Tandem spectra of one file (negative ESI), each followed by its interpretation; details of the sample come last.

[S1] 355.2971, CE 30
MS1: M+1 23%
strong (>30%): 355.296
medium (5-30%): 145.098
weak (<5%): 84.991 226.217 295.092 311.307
Ion C20H39N2O3-, likely [M-H]- of C20H40N2O3; structure open. Estimated probability 0.87. Elutes at 12.5 min.
Possible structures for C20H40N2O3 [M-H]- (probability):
- 0.16 N6-myristoyl lysine, CCCCCCCCCCCCCC(=O)NCCCCC(N)C(=O)O
- 0.09 Lys-C14:0, CCCCCCCCCCCCCC(=O)NC(CCCCN)C(=O)O
- 0.75 other
Peak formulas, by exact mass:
- 145.098 C6H13N2O2-
- 226.217 C14H28NO-
- 311.307 C19H39N2O- (loss of CO2)
- 355.296 C20H39N2O3- precursor

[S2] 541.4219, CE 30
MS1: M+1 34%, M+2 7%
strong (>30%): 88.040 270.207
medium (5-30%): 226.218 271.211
Composition C30H57N2O6-; not identified further. Class: Carboxylic acids and derivatives. Estimated probability 0.98. Elutes at 13.3 min.
Peak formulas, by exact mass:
- 88.040 C3H6NO2-
- 226.218 C14H28NO-
- 270.207 C15H28NO3-

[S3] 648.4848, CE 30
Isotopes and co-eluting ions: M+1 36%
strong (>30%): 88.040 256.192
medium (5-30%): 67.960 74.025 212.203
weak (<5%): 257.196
Best formula C38H67NO7 as [M-H]-; not identified further. Elutes at 13.0 min.
Peak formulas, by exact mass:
- 74.025 C2H4NO2-
- 88.040 C3H6NO2-
- 212.203 C13H26NO-
- 256.192 C14H26NO3-

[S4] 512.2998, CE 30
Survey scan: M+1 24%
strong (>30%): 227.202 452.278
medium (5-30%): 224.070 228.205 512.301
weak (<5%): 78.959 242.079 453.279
Lipid: LPC 14:0 (C22H46NO7P, [M+HCOO]-). Elutes at 12.7 min.
Peak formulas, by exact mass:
- 78.959 O3P-
- 224.070 C7H15NO5P-
- 227.202 C14H27O2-
- 452.278 C21H43NO7P- (loss of C2H4O2)
- 512.301 C23H47NO9P- precursor

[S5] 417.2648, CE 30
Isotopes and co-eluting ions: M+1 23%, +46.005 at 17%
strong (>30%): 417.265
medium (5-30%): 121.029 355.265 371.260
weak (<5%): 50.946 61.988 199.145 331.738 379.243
Composition C25H37O5-; not identified further. Estimated probability 1.00. Elutes at 12.3 min.
Peak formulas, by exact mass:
- 121.029 C7H5O2-
- 355.265 C24H35O2- (loss of CH2O3)
- 371.260 C24H35O3- (loss of CH2O2)
- 417.265 C25H37O5- precursor

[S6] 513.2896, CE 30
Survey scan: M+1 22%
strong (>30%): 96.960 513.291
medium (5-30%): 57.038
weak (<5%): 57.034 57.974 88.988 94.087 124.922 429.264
Ion C27H45O7S-, likely [M-H]- of C27H46O7S; structure open. Class: Steroids and steroid derivatives. Estimated probability 0.96. Elutes at 12.5 min.
Possible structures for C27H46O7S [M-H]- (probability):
- 0.09 eurysterol A sulfonic acid, CC(C)CCCC(C)C1CCC2C1(C)CCC1C23CC(O)C2(O)CC(OS(=O)(=O)O)CCC12CO3
- 0.09 CC(C)CCCC(C)C1CCC2C3=CC(OS(=O)(=O)O)C4(O)CC(O)CCC4(C)C3(O)CCC21C
- 0.05 CC(C)CC(O)CC(C)C1CCC2C3CC4OC45C(O)C(OS(=O)(=O)O)CCC5(C)C3CCC12C
- 0.04 CC(CC=CC(C)C1CCC2C1(C)CCC1C3(C)CCC(O)CC3CC(O)C12O)COS(=O)(=O)O
- 0.73 other
Peak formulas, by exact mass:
- 96.960 HO4S-
- 429.264 C26H37O5- (loss of CH8O2S)
- 513.291 C27H45O7S- precursor

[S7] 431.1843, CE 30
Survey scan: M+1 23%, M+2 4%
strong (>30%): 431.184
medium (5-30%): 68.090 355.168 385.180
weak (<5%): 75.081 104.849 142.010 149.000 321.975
No confident match or formula. Elutes at 12.7 min.

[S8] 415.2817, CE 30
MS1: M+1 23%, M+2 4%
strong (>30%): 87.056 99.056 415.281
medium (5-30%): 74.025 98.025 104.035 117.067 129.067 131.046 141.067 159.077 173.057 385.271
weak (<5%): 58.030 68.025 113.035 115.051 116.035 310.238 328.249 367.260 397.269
Ion C21H39N2O6-, likely [M-H]- of C21H40N2O6; structure open. Estimated probability 1.00. Elutes at 13.2 min.
Possible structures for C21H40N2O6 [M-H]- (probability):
- 0.15 CCCCCCCCCCCCCC(O)CC(=O)NCC(=O)NC(CO)C(=O)O (in silico)
- 0.03 CC(C)CCCCCCCCCCC(O)CC(=O)NCC(=O)NC(CO)C(=O)O (in silico)
- 0.82 other
Peak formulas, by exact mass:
- 58.030 C2H4NO-
- 74.025 C2H4NO2-
- 87.056 C3H7N2O-
- 98.025 C4H4NO2-
- 99.056 C4H7N2O-
- 104.035 C3H6NO3-
- 115.051 C4H7N2O2-
- 116.035 C4H6NO3-
- 117.067 C4H9N2O2-
- 129.067 C5H9N2O2-
- 131.046 C4H7N2O3-
- 141.067 C6H9N2O2-
- 159.077 C6H11N2O3-
- 173.057 C6H9N2O4-
- 328.249 C18H34NO4- (loss of C3H5NO2)
- 367.260 C20H35N2O4- (loss of CH4O2)
- 385.271 C20H37N2O5- (loss of CH2O)
- 415.281 C21H39N2O6- precursor

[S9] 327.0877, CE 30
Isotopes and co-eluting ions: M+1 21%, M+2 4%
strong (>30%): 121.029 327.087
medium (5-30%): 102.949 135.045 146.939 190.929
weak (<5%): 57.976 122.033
Composition C18H15O6-; not identified further. Estimated probability 0.98. Elutes at 12.5 min.
Possible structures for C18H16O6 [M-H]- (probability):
- 0.07 4-[[3-(4-formylphenoxy)-1,4-dioxan-2-yl]oxy]benzaldehyde, O=Cc1ccc(OC2OCCOC2Oc2ccc(C=O)cc2)cc1
- 0.05 COC(=O)c1ccc(COC(=O)c2ccc(C(=O)OC)cc2)cc1
- 0.04 (5-benzoyloxy-1,4-dioxan-2-yl) benzoate, O=C(OC1COC(OC(=O)c2ccccc2)CO1)c1ccccc1
- 0.04 [(3R,4R,5R)-4-benzoyloxy-5-hydroxyoxolan-3-yl] benzoate, O=C(OC1COC(O)C1OC(=O)c1ccccc1)c1ccccc1
- 0.80 other
Peak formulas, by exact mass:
- 121.029 C7H5O2-
- 135.045 C8H7O2-
- 327.087 C18H15O6- precursor

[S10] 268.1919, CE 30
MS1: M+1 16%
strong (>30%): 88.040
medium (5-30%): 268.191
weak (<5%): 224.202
Composition C15H26NO3-; not identified further. Estimated probability 0.96. Elutes at 12.9 min.
Peak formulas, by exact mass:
- 88.040 C3H6NO2-
- 224.202 C14H26NO- (loss of CO2)
- 268.191 C15H26NO3- precursor

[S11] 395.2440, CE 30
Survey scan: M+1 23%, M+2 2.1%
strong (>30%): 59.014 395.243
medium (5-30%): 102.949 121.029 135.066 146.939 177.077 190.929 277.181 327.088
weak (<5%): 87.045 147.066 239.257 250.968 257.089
Composition C22H35O6-; not identified further. Estimated probability 1.00. Elutes at 12.5 min.
Possible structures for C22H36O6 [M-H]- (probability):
- 0.39 CC(C)(C)c1cc(CCC(=O)OCC(CO)(CO)CO)cc(C(C)(C)C)c1O
- 0.61 other
Peak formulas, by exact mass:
- 59.014 C2H3O2-
- 121.029 C7H5O2-
- 135.066 C5H11O4-
- 147.066 C6H11O4-
- 177.077 C7H13O5-
- 277.181 C17H25O3-
- 395.243 C22H35O6- precursor

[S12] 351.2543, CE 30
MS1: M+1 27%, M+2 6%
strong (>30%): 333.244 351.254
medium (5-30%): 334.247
Ion C21H35O4-, likely [M-H]- of C21H36O4; structure open. Estimated probability 0.95. Elutes at 12.8 min.
Peak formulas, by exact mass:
- 333.244 C21H33O3- (loss of H2O)
- 351.254 C21H35O4- precursor

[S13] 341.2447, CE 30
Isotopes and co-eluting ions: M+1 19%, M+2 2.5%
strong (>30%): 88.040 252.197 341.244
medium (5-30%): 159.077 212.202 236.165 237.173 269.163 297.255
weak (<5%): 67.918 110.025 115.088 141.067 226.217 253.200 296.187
Composition C18H33N2O4-; not identified further. Class: Carboxylic acids and derivatives. Estimated probability 0.99. Elutes at 12.9 min.
Peak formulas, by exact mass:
- 88.040 C3H6NO2-
- 159.077 C6H11N2O3-
- 212.202 C13H26NO-
- 226.217 C14H28NO-
- 236.165 C14H22NO2-
- 237.173 C14H23NO2-•
- 252.197 C15H26NO2- (loss of C3H7NO2)
- 269.163 C14H23NO4-•
- 297.255 C17H33N2O2- (loss of CO2)
- 341.244 C18H33N2O4- precursor

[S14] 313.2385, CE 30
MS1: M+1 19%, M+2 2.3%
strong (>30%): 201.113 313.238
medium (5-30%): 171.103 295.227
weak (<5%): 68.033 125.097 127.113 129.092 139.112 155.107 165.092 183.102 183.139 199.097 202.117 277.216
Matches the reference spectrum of FA 18:1;O2: C18H34O4, ion [M-H]-. Elutes at 12.8 min.
Peak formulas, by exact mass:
- 125.097 C8H13O-
- 127.113 C8H15O-
- 129.092 C7H13O2-
- 139.112 C9H15O-
- 155.107 C9H15O2-
- 165.092 C10H13O2-
- 171.103 C9H15O3-
- 183.102 C10H15O3-
- 183.139 C11H19O2-
- 199.097 C10H15O4-
- 201.113 C10H17O4-
- 277.216 C18H29O2- (loss of 2 H2O)
- 295.227 C18H31O3- (loss of H2O)
- 313.238 C18H33O4- precursor

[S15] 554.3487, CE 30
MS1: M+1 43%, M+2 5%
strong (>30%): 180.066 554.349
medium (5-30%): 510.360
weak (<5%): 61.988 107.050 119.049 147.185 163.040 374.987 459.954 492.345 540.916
[M-H]- of C33H49NO6: Tyr-DCA, CC(CCC(=O)NC(Cc1ccc(O)cc1)C(=O)O)C1CCC2C3CCC4CC(O)CCC4(C)C3CC(O)C12C, or an isomer much like it. Estimated probability 0.99. Elutes at 12.4 min.
Possible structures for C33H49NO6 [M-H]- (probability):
- 0.08 Tyr-DCA, CC(CCC(=O)NC(Cc1ccc(O)cc1)C(=O)O)C1CCC2C3CCC4CC(O)CCC4(C)C3CC(O)C12C
- 0.04 Tyr-CDCA, CC(CCC(=O)NC(Cc1ccc(O)cc1)C(=O)O)C1CCC2C3C(O)CC4CC(O)CCC4(C)C3CCC12C
- 0.88 other
Peak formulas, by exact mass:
- 107.050 C7H7O-
- 119.049 C8H7O-
- 163.040 C9H7O3-
- 180.066 C9H10NO3-
- 510.360 C32H48NO4- (loss of CO2)
- 554.349 C33H48NO6- precursor

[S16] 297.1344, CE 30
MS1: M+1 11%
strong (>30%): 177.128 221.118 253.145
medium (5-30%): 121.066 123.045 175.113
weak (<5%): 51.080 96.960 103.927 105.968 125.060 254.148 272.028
Ion C15H21O6-, likely [M-H]- of C15H22O6; structure open. Estimated probability 0.89. Elutes at 12.4 min.
Peak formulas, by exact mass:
- 121.066 C8H9O-
- 123.045 C7H7O2-
- 175.113 C12H15O-
- 177.128 C12H17O-
- 221.118 C13H17O3- (loss of C2H4O3)
- 253.145 C14H21O4- (loss of CO2)

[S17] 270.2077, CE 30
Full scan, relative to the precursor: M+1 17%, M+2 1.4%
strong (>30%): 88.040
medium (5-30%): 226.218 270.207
Composition C15H28NO3-; not identified further. Class: Carboxylic acids and derivatives. May be an in-source fragment. Estimated probability 1.00. Elutes at 13.2 min.
Peak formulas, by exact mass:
- 88.040 C3H6NO2-
- 226.218 C14H28NO- (loss of CO2)
- 270.207 C15H28NO3- precursor

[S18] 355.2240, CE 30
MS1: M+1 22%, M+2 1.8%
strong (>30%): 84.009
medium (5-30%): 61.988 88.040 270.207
The ion is best explained as C18H31N2O5-. Elutes at 13.2 min.
Peak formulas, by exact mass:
- 84.009 C3H2NO2-
- 88.040 C3H6NO2-
- 270.207 C15H28NO3- (loss of C3H3NO2)

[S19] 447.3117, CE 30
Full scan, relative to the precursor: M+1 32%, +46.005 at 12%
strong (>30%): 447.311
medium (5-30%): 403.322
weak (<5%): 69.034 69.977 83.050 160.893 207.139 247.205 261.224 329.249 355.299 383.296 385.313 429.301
Ion C27H43O5-, likely [M-H]- of C27H44O5; structure open. Estimated probability 0.99. Elutes at 13.2 min.
Possible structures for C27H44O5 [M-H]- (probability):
- 0.15 CC(=CCCC(C)C1CCC2C3C(O)CC4CC(O)CCC4(C)C3CC(O)C12C)C(=O)O
- 0.85 other
Peak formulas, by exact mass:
- 69.034 C4H5O-
- 83.050 C5H7O-
- 207.139 C13H19O2-
- 329.249 C22H33O2-
- 383.296 C26H39O2- (loss of CH2O2 + H2O)
- 403.322 C26H43O3- (loss of CO2)
- 429.301 C27H41O4- (loss of H2O)
- 447.311 C27H43O5- precursor

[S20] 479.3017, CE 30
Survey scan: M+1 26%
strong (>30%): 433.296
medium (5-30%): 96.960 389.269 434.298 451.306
Composition C27H43O7-; not identified further. Class: Steroids and steroid derivatives. Estimated probability 0.97. Elutes at 12.4 min.
Peak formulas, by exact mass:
- 389.269 C24H37O4- (loss of C3H6O3)
- 433.296 C26H41O5- (loss of CH2O2)
- 451.306 C26H43O6- (loss of CO)

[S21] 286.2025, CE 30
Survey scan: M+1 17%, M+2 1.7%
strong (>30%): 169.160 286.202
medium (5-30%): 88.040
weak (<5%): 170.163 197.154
Composition C15H28NO4-; not identified further. Estimated probability 0.97. Elutes at 12.9 min.
Peak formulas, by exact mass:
- 88.040 C3H6NO2-
- 169.160 C11H21O-
- 197.154 C12H21O2- (loss of C3H7NO2)
- 286.202 C15H28NO4- precursor

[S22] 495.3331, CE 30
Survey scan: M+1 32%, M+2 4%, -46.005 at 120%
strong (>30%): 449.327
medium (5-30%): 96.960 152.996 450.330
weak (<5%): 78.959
Composition C28H47O7-; not identified further. Class: Steroids and steroid derivatives. Estimated probability 0.97. Elutes at 13.2 min.
Peak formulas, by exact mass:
- 449.327 C27H45O5- (loss of CH2O2)

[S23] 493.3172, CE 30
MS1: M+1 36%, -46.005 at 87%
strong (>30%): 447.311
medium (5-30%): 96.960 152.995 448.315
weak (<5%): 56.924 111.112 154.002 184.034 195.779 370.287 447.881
Composition C28H45O7-; not identified further. Estimated probability 0.96. Elutes at 12.8 min.
Peak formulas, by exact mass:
- 447.311 C27H43O5- (loss of CH2O2)

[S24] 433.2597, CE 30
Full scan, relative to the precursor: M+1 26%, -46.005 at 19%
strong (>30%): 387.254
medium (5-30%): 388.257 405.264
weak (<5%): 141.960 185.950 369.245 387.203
Composition C25H37O6-; not identified further. Estimated probability 0.98. Elutes at 12.5 min.
Peak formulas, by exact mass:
- 369.245 C24H33O3- (loss of CH2O2 + H2O)
- 387.254 C24H35O4- (loss of CH2O2)
- 405.264 C24H37O5- (loss of CO)

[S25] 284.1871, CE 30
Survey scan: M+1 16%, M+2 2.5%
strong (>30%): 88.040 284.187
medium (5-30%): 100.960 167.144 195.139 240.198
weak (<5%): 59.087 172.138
Ion C15H26NO4-, likely [M-H]- of C15H27NO4; structure open. Estimated probability 0.89. Elutes at 12.5 min.
Peak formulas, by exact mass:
- 88.040 C3H6NO2-
- 167.144 C11H19O-
- 195.139 C12H19O2- (loss of C3H7NO2)
- 284.187 C15H26NO4- precursor

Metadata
MS platform: Thermo Scientific Q Exactive Plus
